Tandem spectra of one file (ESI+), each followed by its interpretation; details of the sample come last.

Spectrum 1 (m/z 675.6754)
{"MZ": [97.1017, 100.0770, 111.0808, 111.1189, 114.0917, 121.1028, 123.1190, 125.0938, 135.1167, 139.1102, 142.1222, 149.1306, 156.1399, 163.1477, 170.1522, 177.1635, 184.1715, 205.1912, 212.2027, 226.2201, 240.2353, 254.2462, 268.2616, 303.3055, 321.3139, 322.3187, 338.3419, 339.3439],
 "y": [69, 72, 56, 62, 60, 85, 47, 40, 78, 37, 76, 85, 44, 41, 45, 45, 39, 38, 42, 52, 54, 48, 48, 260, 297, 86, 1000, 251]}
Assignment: Ion formula C44H87N2O2+; adduct and structure open. Class: Fatty Acyls. It comes off at 8.2 min.
Peak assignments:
  97.1017: C7H13+
  111.0808: C7H11O+
  114.0917: C6H12NO+
  135.1167: C10H15+
  142.1222: C8H16NO+
  163.1477: C12H19+
  177.1635: C13H21+
  303.3055: C22H39+
  321.3139: C22H41O+
  338.3419: C22H44NO+

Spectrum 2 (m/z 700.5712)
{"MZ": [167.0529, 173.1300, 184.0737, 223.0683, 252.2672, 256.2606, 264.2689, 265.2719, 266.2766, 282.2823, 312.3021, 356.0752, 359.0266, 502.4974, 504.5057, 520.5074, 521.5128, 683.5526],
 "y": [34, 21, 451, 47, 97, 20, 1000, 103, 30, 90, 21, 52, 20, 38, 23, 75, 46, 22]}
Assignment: Head-group and chain ions give hexosylceramide: HexCer 18:1;O2/16:0, C40H77NO8, [M+H]+. It comes off at 8.5 min.
Peak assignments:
  252.2672: C17H34N+
  264.2689: C18H34N+
  520.5074: C34H66NO2+

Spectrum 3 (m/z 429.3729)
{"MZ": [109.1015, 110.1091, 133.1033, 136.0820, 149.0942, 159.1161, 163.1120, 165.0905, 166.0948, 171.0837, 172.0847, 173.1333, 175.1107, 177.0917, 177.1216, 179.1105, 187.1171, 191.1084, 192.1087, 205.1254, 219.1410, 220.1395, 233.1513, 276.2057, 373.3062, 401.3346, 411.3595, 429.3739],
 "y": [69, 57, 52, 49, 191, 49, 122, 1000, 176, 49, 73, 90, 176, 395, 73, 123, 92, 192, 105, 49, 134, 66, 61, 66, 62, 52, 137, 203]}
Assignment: Ion formula C29H49O2+; adduct and structure open. It comes off at 8.8 min.
Peak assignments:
  109.1015: C8H13+
  159.1161: C12H15+
  163.1120: C11H15O+
  165.0905: C10H13O2+
  173.1333: C13H17+
  175.1107: C12H15O+
  177.0917: C11H13O2+
  429.3739: C29H49O2+ precursor

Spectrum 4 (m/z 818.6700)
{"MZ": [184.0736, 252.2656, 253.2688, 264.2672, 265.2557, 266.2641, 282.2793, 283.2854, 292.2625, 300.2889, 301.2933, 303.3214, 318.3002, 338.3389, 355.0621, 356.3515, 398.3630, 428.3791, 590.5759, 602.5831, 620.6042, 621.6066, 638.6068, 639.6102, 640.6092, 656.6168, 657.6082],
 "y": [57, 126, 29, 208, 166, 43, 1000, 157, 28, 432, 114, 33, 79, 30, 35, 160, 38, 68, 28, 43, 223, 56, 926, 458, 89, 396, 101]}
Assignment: Likely formula C46H91NO10 ([M+H]+, ion C46H92NO10+). Class: Sphingolipids. It comes off at 9.5 min.
Peak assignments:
  264.2672: C18H34N+
  282.2793: C18H36NO+
  300.2889: C18H38NO2+
  318.3002: C18H40NO3+
  356.3515: C22H46NO2+
  638.6068: C40H80NO4+
  656.6168: C40H82NO5+
  657.6082: C43H79NO3+•

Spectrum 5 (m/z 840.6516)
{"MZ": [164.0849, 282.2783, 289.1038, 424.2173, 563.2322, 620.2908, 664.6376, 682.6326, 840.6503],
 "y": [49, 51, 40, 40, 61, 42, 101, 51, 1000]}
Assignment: [M+Na]+ of HexCer 40:0;O4, C46H91NO10. This ion alone may not settle the call. It comes off at 9.5 min.
Peak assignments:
  282.2783: C18H36NO+
  682.6326: C42H84NO5+
  840.6503: C46H91NNaO10+ precursor

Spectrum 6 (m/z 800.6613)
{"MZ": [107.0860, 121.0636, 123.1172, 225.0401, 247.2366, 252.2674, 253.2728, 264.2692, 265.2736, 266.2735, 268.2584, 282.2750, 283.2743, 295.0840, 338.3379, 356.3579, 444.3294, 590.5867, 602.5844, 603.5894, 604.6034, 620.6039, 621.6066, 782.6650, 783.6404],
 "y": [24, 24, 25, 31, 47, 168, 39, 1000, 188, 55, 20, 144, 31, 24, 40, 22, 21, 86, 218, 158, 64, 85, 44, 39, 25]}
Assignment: Likely formula C46H89NO9 ([M+H]+, ion C46H90NO9+). Class: Fatty Acyls. It comes off at 9.8 min.
Peak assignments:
  252.2674: C17H34N+
  264.2692: C18H34N+
  590.5867: C39H76NO2+
  602.5844: C40H76NO2+
  604.6034: C40H78NO2+

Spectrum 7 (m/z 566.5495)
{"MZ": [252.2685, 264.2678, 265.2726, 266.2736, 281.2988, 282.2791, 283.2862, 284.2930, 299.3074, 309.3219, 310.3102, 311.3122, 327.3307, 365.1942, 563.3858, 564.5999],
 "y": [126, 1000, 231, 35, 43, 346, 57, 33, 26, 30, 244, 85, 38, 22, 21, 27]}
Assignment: Cer 18:1;O2/18:0, C36H71NO3, [M+H]+; ceramide by its class-specific fragments. Double-bond positions are not determined. It comes off at 9.8 min.
Peak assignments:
  252.2685: C17H34N+
  264.2678: C18H34N+
  282.2791: C18H36NO+
  310.3102: C20H40NO+

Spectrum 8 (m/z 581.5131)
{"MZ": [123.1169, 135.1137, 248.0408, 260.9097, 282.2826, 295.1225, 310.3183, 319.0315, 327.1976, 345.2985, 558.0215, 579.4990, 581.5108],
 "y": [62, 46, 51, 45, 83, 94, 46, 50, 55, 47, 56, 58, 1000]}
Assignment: Unknown. It comes off at 10.0 min.

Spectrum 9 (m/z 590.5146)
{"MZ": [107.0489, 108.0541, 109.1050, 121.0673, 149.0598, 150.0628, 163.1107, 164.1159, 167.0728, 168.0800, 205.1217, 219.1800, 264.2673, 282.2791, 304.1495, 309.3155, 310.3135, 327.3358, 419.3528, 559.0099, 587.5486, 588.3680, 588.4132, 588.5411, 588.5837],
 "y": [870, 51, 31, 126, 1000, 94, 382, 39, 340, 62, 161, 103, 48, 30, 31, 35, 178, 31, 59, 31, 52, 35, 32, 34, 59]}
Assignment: Ion formula C37H68NO4+; adduct and structure open. It comes off at 10.0 min.
Peak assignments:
  107.0489: C7H7O+
  149.0598: C9H9O2+
  163.1107: C11H15O+
  167.0728: C12H9N+•
  168.0800: C12H10N+
  205.1217: C13H17O2+
  264.2673: C18H34N+
  419.3528: C27H47O3+

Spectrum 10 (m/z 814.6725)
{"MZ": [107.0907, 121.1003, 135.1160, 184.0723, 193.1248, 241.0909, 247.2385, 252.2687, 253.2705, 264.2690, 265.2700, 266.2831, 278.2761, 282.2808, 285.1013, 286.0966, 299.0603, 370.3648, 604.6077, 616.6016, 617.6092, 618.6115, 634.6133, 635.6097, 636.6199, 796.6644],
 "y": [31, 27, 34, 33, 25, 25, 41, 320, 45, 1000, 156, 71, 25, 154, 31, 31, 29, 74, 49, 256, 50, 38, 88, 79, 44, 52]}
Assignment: [M+H]+ of HexCer 41:1;O3, C47H91NO9. It comes off at 10.1 min.
Peak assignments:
  252.2687: C17H34N+
  264.2690: C18H34N+
  266.2831: C18H36N+
  616.6016: C41H78NO2+
  634.6133: C41H80NO3+
  635.6097: C45H79O+
  796.6644: C47H90NO8+

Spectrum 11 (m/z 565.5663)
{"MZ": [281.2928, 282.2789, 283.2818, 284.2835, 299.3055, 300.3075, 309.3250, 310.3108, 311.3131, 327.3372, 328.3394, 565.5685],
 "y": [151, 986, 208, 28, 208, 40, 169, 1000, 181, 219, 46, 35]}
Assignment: Likely formula C36H72N2O2 ([M+H]+, ion C36H73N2O2+). Class: Fatty Acyls. It comes off at 10.6 min.
Possible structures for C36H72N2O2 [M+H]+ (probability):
  N-[2-(hexadecanoylamino)ethyl]octadecanamide, CCCCCCCCCCCCCCCCCC(=O)NCCNC(=O)CCCCCCCCCCCCCCC 52%
  not listed 48%
Peak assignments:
  282.2789: C18H36NO+
  299.3055: C18H39N2O+
  309.3250: C20H41N2+
  310.3108: C20H40NO+
  327.3372: C20H43N2O+
  565.5685: C36H73N2O2+ precursor

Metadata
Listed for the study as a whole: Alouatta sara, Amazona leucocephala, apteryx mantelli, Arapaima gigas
MS platform: maXis
Method: Kinetex Polar C18, qTOF maXis, positive mode
Extract: methanol, 6x diluted
Data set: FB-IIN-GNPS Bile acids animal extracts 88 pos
Keywords: bile acids, animal extract
